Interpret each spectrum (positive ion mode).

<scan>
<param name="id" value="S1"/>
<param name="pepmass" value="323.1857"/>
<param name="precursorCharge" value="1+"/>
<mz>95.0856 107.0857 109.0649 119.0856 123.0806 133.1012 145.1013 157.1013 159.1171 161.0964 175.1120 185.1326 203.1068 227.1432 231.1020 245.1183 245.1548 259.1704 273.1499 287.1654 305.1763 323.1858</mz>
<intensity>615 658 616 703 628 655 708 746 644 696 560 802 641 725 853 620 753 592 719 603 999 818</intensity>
<assignment>"C7H11+" "C8H11+" "C7H9O+" "C9H11+" "C8H11O+" "C10H13+" "C11H13+" "C12H13+" "C12H15+" "C11H13O+" "C12H15O+" "C14H17+" "C13H15O2+" "C16H19O+ (C2H8O4 lost)" "" "C15H17O3+ (C3H10O2 lost)" "C16H21O2+ (C2H6O3 lost)" "C17H23O2+ (CH2O2 + H2O lost)" "C17H21O3+ (CH6O2 lost)" "C18H23O3+ (2 H2O lost)" "C18H25O4+ (H2O lost)" "precursor"</assignment>
</scan>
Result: C18H27O5+; most likely C18H26O5 as [M+H]+. No structure assigned. Estimated probability 0.87. tR 482 s.

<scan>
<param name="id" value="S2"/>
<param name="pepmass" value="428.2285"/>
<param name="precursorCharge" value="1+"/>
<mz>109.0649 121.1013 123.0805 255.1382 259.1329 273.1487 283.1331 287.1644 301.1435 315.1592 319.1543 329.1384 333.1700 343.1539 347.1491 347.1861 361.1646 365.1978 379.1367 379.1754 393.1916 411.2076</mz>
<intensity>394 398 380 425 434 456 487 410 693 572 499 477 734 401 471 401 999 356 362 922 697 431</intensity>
<assignment>"C7H9O+" "C9H13+" "C8H11O+" "" "" "" "C18H19O3+" "C18H23O3+" "C18H21O4+" "C19H23O4+" "C18H23O5+" "C19H21O5+ (C2H13NO3 lost)" "C19H25O5+ (C2H9NO3 lost)" "C20H23O5+ (CH11NO3 lost)" "C19H23O6+ (C2H11NO2 lost)" "C20H27O5+ (CH7NO3 lost)" "C20H25O6+ (CH9NO2 lost)" "C20H29O6+ (CH5NO2 lost)" "" "C20H27O7+ (CH7NO lost)" "C21H29O7+ (H2O + NH3 lost)" ""</assignment>
</scan>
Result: C21H34NO8+; most likely C21H30O8 as [M+NH4]+. No structure assigned. Estimated probability 0.95. tR 506 s.

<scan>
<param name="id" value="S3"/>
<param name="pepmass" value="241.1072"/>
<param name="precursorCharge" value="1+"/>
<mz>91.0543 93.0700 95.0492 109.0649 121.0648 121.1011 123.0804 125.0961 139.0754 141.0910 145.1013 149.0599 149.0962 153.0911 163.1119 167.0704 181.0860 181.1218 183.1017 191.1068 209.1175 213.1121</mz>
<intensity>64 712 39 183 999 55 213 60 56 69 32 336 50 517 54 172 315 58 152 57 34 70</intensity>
<assignment>"C7H7+" "C7H9+" "" "C7H9O+" "C8H9O+" "C9H13+" "C8H11O+" "C8H13O+" "C8H11O2+" "C8H13O2+" "" "C9H9O2+ (C3H8O3 lost)" "C10H13O+ (C2H4O4 lost)" "C9H13O2+ (C3H4O3 lost)" "C11H15O+ (CH2O4 lost)" "C9H11O3+ (C3H6O2 lost)" "C10H13O3+ (C2H4O2 lost)" "" "C10H15O3+ (C2H2O2 lost)" "" "" "C11H17O4+ (CO lost)"</assignment>
</scan>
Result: The ion is C12H17O5+. Estimated probability 1.00. tR 496 s.

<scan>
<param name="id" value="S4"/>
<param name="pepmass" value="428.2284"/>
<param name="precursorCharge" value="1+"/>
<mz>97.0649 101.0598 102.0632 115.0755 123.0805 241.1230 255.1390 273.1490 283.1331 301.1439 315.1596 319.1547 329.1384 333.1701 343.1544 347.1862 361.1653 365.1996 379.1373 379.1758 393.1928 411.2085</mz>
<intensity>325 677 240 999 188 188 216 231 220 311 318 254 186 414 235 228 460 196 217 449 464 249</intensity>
<assignment>"C6H9O+" "C5H9O2+" "" "C6H11O2+" "C8H11O+" "" "" "" "C18H19O3+" "C18H21O4+" "C19H23O4+" "C18H23O5+" "C19H21O5+ (C2H13NO3 lost)" "C19H25O5+ (C2H9NO3 lost)" "C20H23O5+ (CH11NO3 lost)" "C20H27O5+ (CH7NO3 lost)" "C20H25O6+ (CH9NO2 lost)" "" "" "C20H27O7+ (CH7NO lost)" "C21H29O7+ (H2O + NH3 lost)" ""</assignment>
</scan>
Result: C21H34NO8+; most likely C21H30O8 as [M+NH4]+. No structure assigned. Estimated probability 0.98. tR 487 s.

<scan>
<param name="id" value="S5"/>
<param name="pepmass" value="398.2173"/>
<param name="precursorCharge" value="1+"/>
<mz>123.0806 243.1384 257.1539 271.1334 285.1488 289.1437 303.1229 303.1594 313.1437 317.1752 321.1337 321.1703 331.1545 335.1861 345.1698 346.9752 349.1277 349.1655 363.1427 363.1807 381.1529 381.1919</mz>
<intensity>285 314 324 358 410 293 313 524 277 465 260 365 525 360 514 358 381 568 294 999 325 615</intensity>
<assignment>"C8H11O+" "" "C17H21O2+" "C17H19O3+" "C18H21O3+" "C17H21O4+" "C17H19O5+ (C3H13NO2 lost)" "C18H23O4+ (C2H9NO3 lost)" "C19H21O4+ (CH11NO3 lost)" "C19H25O4+ (CH7NO3 lost)" "C17H21O6+ (C3H11NO lost)" "C18H25O5+ (C2H7NO2 lost)" "C19H23O5+ (CH9NO2 lost)" "C19H27O5+ (CH5NO2 lost)" "C20H25O5+ (2 H2O + NH3 lost)" "" "" "C19H25O6+ (CH7NO lost)" "" "C20H27O6+ (H2O + NH3 lost)" "" "C20H29O7+ (NH3 lost)"</assignment>
</scan>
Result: C20H32NO7+; most likely C20H28O7 as [M+NH4]+. No structure assigned. Estimated probability 0.96. tR 467 s.

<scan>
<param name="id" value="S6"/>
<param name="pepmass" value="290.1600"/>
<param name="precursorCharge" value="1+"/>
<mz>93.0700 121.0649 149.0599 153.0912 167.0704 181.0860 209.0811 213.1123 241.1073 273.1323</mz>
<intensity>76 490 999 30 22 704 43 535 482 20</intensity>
<assignment>"C7H9+" "C8H9O+" "C9H9O2+" "" "" "C10H13O3+" "C11H13O4+ (C2H11NO2 lost)" "C11H17O4+ (C2H7NO2 lost)" "C12H17O5+ (CH7NO lost)" ""</assignment>
</scan>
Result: The ion is C13H24NO6+. Estimated probability 1.00. tR 495 s.

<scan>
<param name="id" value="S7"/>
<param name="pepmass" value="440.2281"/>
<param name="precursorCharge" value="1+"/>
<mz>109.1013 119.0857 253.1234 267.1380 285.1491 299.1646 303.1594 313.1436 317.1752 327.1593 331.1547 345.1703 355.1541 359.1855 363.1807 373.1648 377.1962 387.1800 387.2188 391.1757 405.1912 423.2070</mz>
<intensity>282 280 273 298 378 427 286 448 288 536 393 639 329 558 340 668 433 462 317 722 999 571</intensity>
<assignment>"C8H13+" "C9H11+" "" "" "" "C19H23O3+" "C18H23O4+" "C19H21O4+" "C19H25O4+" "C20H23O4+" "C19H23O5+" "C20H25O5+ (C2H9NO3 lost)" "C21H23O5+ (CH11NO3 lost)" "C21H27O5+ (CH7NO3 lost)" "C20H27O6+ (C2H7NO2 lost)" "C21H25O6+ (CH9NO2 lost)" "C21H29O6+ (CH5NO2 lost)" "C22H27O6+ (2 H2O + NH3 lost)" "" "C21H27O7+ (CH7NO lost)" "C22H29O7+ (H2O + NH3 lost)" ""</assignment>
</scan>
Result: C22H34NO8+; most likely C22H30O8 as [M+NH4]+. No structure assigned. Estimated probability 0.94. tR 468 s.

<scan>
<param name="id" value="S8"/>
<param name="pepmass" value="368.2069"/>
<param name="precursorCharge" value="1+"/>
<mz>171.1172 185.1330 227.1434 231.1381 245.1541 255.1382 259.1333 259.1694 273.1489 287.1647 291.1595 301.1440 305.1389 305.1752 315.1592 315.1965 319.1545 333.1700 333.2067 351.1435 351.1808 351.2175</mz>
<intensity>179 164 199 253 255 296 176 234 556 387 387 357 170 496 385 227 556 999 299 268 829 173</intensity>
<assignment>"C13H15+" "C14H17+" "C16H19O+" "C15H19O2+" "C16H21O2+" "C17H19O2+" "C16H19O3+" "C17H23O2+" "C17H21O3+ (C2H9NO3 lost)" "C18H23O3+ (CH7NO3 lost)" "C17H23O4+ (C2H7NO2 lost)" "C18H21O4+ (CH9NO2 lost)" "C17H21O5+ (C2H9NO lost)" "C18H25O4+ (CH5NO2 lost)" "C19H23O4+ (2 H2O + NH3 lost)" "" "C18H23O5+ (CH7NO lost)" "C19H25O5+ (H2O + NH3 lost)" "" "" "C19H27O6+ (NH3 lost)" ""</assignment>
</scan>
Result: C19H30NO6+; most likely C19H26O6 as [M+NH4]+. No structure assigned. Estimated probability 0.98. tR 473 s.

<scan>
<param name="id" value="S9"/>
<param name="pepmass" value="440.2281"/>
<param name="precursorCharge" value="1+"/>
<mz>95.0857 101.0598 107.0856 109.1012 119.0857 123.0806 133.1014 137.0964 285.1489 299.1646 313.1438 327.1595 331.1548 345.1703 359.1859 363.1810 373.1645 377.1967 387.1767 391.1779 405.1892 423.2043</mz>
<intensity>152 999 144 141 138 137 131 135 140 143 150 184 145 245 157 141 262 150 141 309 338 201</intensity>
<assignment>"C7H11+" "C5H9O2+" "C8H11+" "C8H13+" "C9H11+" "C8H11O+" "C10H13+" "C9H13O+" "" "C19H23O3+" "C19H21O4+" "C20H23O4+" "C19H23O5+" "C20H25O5+ (C2H9NO3 lost)" "C21H27O5+ (CH7NO3 lost)" "C20H27O6+ (C2H7NO2 lost)" "C21H25O6+ (CH9NO2 lost)" "C21H29O6+ (CH5NO2 lost)" "" "" "" ""</assignment>
</scan>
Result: C22H34NO8+; most likely C22H30O8 as [M+NH4]+. No structure assigned. Estimated probability 0.95. tR 488 s.

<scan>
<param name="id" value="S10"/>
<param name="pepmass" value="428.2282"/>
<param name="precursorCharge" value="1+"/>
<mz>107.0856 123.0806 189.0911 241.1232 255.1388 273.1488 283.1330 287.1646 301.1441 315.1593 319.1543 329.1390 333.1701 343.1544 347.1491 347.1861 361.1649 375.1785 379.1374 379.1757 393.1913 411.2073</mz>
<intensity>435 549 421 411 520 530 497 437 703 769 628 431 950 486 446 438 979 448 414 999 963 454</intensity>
<assignment>"C8H11+" "C8H11O+" "C12H13O2+" "" "" "" "C18H19O3+" "C18H23O3+" "C18H21O4+" "C19H23O4+" "C18H23O5+" "C19H21O5+ (C2H13NO3 lost)" "C19H25O5+ (C2H9NO3 lost)" "C20H23O5+ (CH11NO3 lost)" "C19H23O6+ (C2H11NO2 lost)" "C20H27O5+ (CH7NO3 lost)" "C20H25O6+ (CH9NO2 lost)" "" "" "C20H27O7+ (CH7NO lost)" "C21H29O7+ (H2O + NH3 lost)" ""</assignment>
</scan>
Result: C21H34NO8+; most likely C21H30O8 as [M+NH4]+. No structure assigned. Estimated probability 0.94. tR 493 s.

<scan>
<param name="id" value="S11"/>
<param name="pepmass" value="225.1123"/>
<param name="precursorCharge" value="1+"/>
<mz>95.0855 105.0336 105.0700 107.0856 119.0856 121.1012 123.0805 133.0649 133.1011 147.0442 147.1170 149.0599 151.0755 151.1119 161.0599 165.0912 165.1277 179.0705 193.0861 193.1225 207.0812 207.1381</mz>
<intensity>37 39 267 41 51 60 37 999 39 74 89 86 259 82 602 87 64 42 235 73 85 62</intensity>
<assignment>"" "" "C8H9+" "C8H11+" "C9H11+" "C9H13+" "" "C9H9O+ (C3H8O3 lost)" "" "C9H7O2+ (C3H10O2 lost)" "C11H15+ (CH2O4 lost)" "C9H9O2+ (C3H8O2 lost)" "C9H11O2+ (C3H6O2 lost)" "C10H15O+ (C2H2O3 lost)" "C10H9O2+ (C2H8O2 lost)" "C10H13O2+ (C2H4O2 lost)" "" "C10H11O3+ (C2H6O lost)" "C11H13O3+ (CH4O lost)" "" "" ""</assignment>
</scan>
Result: The ion is C12H17O4+. Estimated probability 1.00. tR 511 s.

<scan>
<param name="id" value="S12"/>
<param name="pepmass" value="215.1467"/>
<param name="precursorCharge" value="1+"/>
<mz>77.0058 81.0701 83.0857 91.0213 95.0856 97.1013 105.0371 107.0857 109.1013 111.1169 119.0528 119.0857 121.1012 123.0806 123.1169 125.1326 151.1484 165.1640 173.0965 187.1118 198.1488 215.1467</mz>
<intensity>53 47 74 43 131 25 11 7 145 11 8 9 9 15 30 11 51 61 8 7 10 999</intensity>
<assignment>"C2H5OS+" "C6H9+" "C6H11+" "C3H7OS+" "C7H11+" "C7H13+" "C4H9OS+" "C8H11+" "C8H13+" "C8H15+" "C5H11OS+ (C7H12 lost)" "C9H11+ (C3H12OS lost)" "C9H13+ (C3H10OS lost)" "C8H11O+ (C4H12S lost)" "C9H15+ (C3H8OS lost)" "C9H17+ (C3H6OS lost)" "C11H19+ (CH4OS lost)" "C12H21+ (H2OS lost)" "" "" "" "precursor"</assignment>
</scan>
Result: C12H23OS+; most likely C12H22OS as [M+H]+. No structure assigned. Estimated probability 0.91. tR 480 s.

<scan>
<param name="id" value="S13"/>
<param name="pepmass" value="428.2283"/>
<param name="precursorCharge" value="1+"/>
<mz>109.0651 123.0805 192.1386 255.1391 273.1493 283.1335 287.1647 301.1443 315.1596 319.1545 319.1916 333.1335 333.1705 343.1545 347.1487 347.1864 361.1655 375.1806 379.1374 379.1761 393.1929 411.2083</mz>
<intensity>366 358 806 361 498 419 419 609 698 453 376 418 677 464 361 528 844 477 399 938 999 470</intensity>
<assignment>"C7H9O+" "C8H11O+" "C12H18NO+" "" "" "C18H19O3+" "C18H23O3+" "C18H21O4+" "C19H23O4+" "C18H23O5+" "C19H27O4+" "C18H21O6+ (C3H13NO2 lost)" "C19H25O5+ (C2H9NO3 lost)" "C20H23O5+ (CH11NO3 lost)" "C19H23O6+ (C2H11NO2 lost)" "C20H27O5+ (CH7NO3 lost)" "C20H25O6+ (CH9NO2 lost)" "C21H27O6+ (2 H2O + NH3 lost)" "" "C20H27O7+ (CH7NO lost)" "C21H29O7+ (H2O + NH3 lost)" ""</assignment>
</scan>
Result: The ion is C21H34NO8+. Estimated probability 1.00. tR 473 s.

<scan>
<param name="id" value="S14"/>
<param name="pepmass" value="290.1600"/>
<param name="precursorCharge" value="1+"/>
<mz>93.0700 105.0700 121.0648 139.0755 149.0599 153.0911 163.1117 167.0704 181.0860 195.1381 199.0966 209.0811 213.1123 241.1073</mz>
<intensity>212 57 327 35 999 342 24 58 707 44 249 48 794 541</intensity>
<assignment>"C7H9+" "C8H9+" "C8H9O+" "" "C9H9O2+" "C9H13O2+" "" "" "C10H13O3+" "C12H19O2+ (CH5NO4 lost)" "C10H15O4+ (C3H9NO2 lost)" "C11H13O4+ (C2H11NO2 lost)" "C11H17O4+ (C2H7NO2 lost)" "C12H17O5+ (CH7NO lost)"</assignment>
</scan>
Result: The ion is C13H24NO6+. Estimated probability 1.00. tR 488 s.

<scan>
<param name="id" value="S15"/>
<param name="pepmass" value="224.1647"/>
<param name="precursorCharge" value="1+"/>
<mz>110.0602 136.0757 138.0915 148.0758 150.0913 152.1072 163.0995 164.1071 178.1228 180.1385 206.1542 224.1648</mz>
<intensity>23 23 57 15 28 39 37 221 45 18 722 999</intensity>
<assignment>"" "" "C8H12NO+ (C5H10O lost)" "" "" "C9H14NO+ (C4H8O lost)" "" "C10H14NO+ (C3H8O lost)" "C11H16NO+ (C2H6O lost)" "" "C13H20NO+ (H2O lost)" "precursor"</assignment>
</scan>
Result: C13H22NO2+; most likely C13H21NO2 as [M+H]+. No structure assigned. Estimated probability 0.85. tR 500 s.

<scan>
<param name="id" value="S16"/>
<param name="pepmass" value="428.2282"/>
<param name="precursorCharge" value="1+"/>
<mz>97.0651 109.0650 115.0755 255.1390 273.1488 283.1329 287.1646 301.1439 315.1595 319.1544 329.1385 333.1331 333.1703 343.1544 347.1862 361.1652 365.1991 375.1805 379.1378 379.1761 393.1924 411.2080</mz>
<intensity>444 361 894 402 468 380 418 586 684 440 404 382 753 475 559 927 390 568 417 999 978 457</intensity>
<assignment>"C6H9O+" "C7H9O+" "C6H11O2+" "" "" "C18H19O3+" "C18H23O3+" "C18H21O4+" "C19H23O4+" "C18H23O5+" "C19H21O5+ (C2H13NO3 lost)" "C18H21O6+ (C3H13NO2 lost)" "C19H25O5+ (C2H9NO3 lost)" "C20H23O5+ (CH11NO3 lost)" "C20H27O5+ (CH7NO3 lost)" "C20H25O6+ (CH9NO2 lost)" "" "C21H27O6+ (2 H2O + NH3 lost)" "" "C20H27O7+ (CH7NO lost)" "C21H29O7+ (H2O + NH3 lost)" ""</assignment>
</scan>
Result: C21H34NO8+; most likely C21H30O8 as [M+NH4]+. No structure assigned. Estimated probability 0.97. tR 480 s.

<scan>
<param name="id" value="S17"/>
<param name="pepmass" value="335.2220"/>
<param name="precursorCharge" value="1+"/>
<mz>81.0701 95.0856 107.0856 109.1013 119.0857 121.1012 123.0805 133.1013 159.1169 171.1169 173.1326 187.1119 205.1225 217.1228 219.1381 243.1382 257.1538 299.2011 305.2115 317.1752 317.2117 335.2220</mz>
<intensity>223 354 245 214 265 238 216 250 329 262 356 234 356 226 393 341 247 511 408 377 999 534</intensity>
<assignment>"C6H9+" "C7H11+" "C8H11+" "C8H13+" "C9H11+" "C9H13+" "C8H11O+" "C10H13+" "C12H15+" "C13H15+" "C13H17+" "C13H15O+" "C13H17O2+" "C14H17O2+" "C14H19O2+" "" "C17H21O2+ (C3H10O2 lost)" "C20H27O2+ (2 H2O lost)" "C19H29O3+ (CH2O lost)" "" "C20H29O3+ (H2O lost)" "precursor"</assignment>
</scan>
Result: The ion is C20H31O4+. Estimated probability 1.00. tR 486 s.

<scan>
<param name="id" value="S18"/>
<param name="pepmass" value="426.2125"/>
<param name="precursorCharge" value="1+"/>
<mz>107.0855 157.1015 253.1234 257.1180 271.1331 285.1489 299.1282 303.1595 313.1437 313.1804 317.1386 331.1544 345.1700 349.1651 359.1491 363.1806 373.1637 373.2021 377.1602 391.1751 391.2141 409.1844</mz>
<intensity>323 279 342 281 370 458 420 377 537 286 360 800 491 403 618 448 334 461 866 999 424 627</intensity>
<assignment>"C8H11+" "C12H13+" "" "" "" "C18H21O3+" "C18H19O4+" "C18H23O4+" "C19H21O4+" "C20H25O3+" "C18H21O5+" "C19H23O5+ (C2H9NO3 lost)" "C20H25O5+ (CH7NO3 lost)" "C19H25O6+ (C2H7NO2 lost)" "C20H23O6+ (CH9NO2 lost)" "C20H27O6+ (CH5NO2 lost)" "C21H25O6+ (2 H2O + NH3 lost)" "" "C20H25O7+ (CH7NO lost)" "C21H27O7+ (H2O + NH3 lost)" "" "C21H29O8+ (NH3 lost)"</assignment>
</scan>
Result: C21H32NO8+; most likely C21H28O8 as [M+NH4]+. No structure assigned. Estimated probability 0.97. tR 468 s.

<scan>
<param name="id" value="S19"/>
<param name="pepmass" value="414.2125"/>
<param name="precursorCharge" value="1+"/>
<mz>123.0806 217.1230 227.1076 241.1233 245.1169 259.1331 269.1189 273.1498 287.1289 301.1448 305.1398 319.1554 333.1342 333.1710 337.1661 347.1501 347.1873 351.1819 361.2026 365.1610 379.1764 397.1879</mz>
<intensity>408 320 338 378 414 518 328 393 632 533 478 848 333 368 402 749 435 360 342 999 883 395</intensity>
<assignment>"C8H11O+" "C14H17O2+" "C15H15O2+" "" "" "" "" "C17H21O3+" "C17H19O4+" "C18H21O4+" "C17H21O5+" "C18H23O5+ (C2H9NO3 lost)" "C18H21O6+ (C2H11NO2 lost)" "C19H25O5+ (CH7NO3 lost)" "C18H25O6+ (C2H7NO2 lost)" "C19H23O6+ (CH9NO2 lost)" "" "C19H27O6+ (CH5NO2 lost)" "" "C19H25O7+ (CH7NO lost)" "C20H27O7+ (H2O + NH3 lost)" "C20H29O8+ (NH3 lost)"</assignment>
</scan>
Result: C20H32NO8+; most likely C20H28O8 as [M+NH4]+. No structure assigned. Estimated probability 0.98. tR 484 s.

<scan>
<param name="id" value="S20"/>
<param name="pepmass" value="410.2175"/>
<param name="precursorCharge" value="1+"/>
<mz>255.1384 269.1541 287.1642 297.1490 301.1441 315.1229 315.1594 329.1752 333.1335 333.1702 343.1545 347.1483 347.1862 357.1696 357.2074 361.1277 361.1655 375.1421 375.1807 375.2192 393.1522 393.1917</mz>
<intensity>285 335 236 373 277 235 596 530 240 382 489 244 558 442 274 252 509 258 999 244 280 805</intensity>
<assignment>"" "C18H21O2+" "C18H23O3+" "C19H21O3+" "C18H21O4+" "C18H19O5+ (C3H13NO2 lost)" "C19H23O4+ (C2H9NO3 lost)" "C20H25O4+ (CH7NO3 lost)" "C18H21O6+ (C3H11NO lost)" "C19H25O5+ (C2H7NO2 lost)" "C20H23O5+ (CH9NO2 lost)" "C19H23O6+ (C2H9NO lost)" "C20H27O5+ (CH5NO2 lost)" "C21H25O5+ (2 H2O + NH3 lost)" "" "" "C20H25O6+ (CH7NO lost)" "" "C21H27O6+ (H2O + NH3 lost)" "" "" "C21H29O7+ (NH3 lost)"</assignment>
</scan>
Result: C21H32NO7+; most likely C21H28O7 as [M+NH4]+. No structure assigned. Estimated probability 0.96. tR 470 s.

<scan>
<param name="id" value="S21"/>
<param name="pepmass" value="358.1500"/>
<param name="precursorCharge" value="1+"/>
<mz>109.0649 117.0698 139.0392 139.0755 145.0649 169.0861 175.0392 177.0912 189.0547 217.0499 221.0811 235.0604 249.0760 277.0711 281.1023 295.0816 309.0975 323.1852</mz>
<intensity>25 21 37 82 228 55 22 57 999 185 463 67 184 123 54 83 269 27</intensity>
<assignment>"" "" "" "C8H11O2+" "C10H9O+" "C9H13O3+" "" "C11H13O2+" "C11H9O3+" "" "C12H13O4+" "" "C13H13O5+" "C14H13O6+ (C2H11NO2 lost)" "C14H17O6+ (C2H7NO2 lost)" "C14H15O7+ (C2H9NO lost)" "C15H17O7+ (CH7NO lost)" ""</assignment>
</scan>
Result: C16H24NO8+; most likely C16H20O8 as [M+NH4]+. No structure assigned. Class: Carboxylic acids and derivatives. Estimated probability 0.96. tR 497 s.

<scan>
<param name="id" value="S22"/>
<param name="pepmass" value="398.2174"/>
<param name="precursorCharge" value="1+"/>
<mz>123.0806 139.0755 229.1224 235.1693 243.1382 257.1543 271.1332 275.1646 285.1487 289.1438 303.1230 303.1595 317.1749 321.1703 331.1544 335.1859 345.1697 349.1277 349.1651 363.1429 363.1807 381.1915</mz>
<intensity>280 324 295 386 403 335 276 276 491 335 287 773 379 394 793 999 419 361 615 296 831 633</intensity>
<assignment>"C8H11O+" "C8H11O2+" "" "C15H23O2+" "" "C17H21O2+" "C17H19O3+" "C17H23O3+" "C18H21O3+" "C17H21O4+" "C17H19O5+ (C3H13NO2 lost)" "C18H23O4+ (C2H9NO3 lost)" "C19H25O4+ (CH7NO3 lost)" "C18H25O5+ (C2H7NO2 lost)" "C19H23O5+ (CH9NO2 lost)" "C19H27O5+ (CH5NO2 lost)" "C20H25O5+ (2 H2O + NH3 lost)" "" "C19H25O6+ (CH7NO lost)" "" "C20H27O6+ (H2O + NH3 lost)" "C20H29O7+ (NH3 lost)"</assignment>
</scan>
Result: C20H32NO7+; most likely C20H28O7 as [M+NH4]+. No structure assigned. Estimated probability 0.94. tR 487 s.

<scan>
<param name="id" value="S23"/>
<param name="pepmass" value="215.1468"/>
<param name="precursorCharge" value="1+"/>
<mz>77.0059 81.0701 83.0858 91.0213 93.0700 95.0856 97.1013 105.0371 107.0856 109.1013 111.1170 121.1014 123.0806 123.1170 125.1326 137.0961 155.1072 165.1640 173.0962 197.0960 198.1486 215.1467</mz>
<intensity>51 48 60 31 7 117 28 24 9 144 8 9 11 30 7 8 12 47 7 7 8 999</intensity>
<assignment>"C2H5OS+" "C6H9+" "C6H11+" "C3H7OS+" "C7H9+" "C7H11+" "C7H13+" "C4H9OS+" "C8H11+" "C8H13+" "C8H15+" "C9H13+ (C3H10OS lost)" "C8H11O+ (C4H12S lost)" "C9H15+ (C3H8OS lost)" "C9H17+ (C3H6OS lost)" "C9H13O+ (C3H10S lost)" "" "C12H21+ (H2OS lost)" "" "" "" "precursor"</assignment>
</scan>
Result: C12H23OS+; most likely C12H22OS as [M+H]+. No structure assigned. Estimated probability 0.91. tR 498 s.

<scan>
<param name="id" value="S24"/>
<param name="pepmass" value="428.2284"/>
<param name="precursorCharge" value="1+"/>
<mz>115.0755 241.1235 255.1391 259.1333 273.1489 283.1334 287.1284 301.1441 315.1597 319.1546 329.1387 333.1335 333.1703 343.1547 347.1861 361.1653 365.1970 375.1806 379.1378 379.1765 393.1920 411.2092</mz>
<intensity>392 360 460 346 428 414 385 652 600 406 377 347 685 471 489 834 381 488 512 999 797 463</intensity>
<assignment>"C6H11O2+" "" "" "" "" "C18H19O3+" "" "C18H21O4+" "C19H23O4+" "C18H23O5+" "C19H21O5+ (C2H13NO3 lost)" "C18H21O6+ (C3H13NO2 lost)" "C19H25O5+ (C2H9NO3 lost)" "C20H23O5+ (CH11NO3 lost)" "C20H27O5+ (CH7NO3 lost)" "C20H25O6+ (CH9NO2 lost)" "C20H29O6+ (CH5NO2 lost)" "C21H27O6+ (2 H2O + NH3 lost)" "" "C20H27O7+ (CH7NO lost)" "C21H29O7+ (H2O + NH3 lost)" ""</assignment>
</scan>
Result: C21H34NO8+; most likely C21H30O8 as [M+NH4]+. No structure assigned. Estimated probability 0.95. tR 467 s.

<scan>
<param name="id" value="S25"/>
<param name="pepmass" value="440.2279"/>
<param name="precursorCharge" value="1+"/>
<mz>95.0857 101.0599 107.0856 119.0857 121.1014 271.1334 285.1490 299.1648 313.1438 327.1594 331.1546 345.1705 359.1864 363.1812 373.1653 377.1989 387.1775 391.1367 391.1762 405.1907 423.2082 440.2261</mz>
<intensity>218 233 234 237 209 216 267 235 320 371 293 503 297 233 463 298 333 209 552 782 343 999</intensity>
<assignment>"C7H11+" "C5H9O2+" "C8H11+" "C9H11+" "C9H13+" "" "" "C19H23O3+" "C19H21O4+" "C20H23O4+" "C19H23O5+" "C20H25O5+ (C2H9NO3 lost)" "C21H27O5+ (CH7NO3 lost)" "C20H27O6+ (C2H7NO2 lost)" "C21H25O6+ (CH9NO2 lost)" "" "" "" "C21H27O7+ (CH7NO lost)" "C22H29O7+ (H2O + NH3 lost)" "" "precursor"</assignment>
</scan>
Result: C22H34NO8+; most likely C22H30O8 as [M+NH4]+. No structure assigned. Estimated probability 0.96. tR 481 s.

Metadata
Source given for the study: environmental samples
Instrument: Q Exactive
Study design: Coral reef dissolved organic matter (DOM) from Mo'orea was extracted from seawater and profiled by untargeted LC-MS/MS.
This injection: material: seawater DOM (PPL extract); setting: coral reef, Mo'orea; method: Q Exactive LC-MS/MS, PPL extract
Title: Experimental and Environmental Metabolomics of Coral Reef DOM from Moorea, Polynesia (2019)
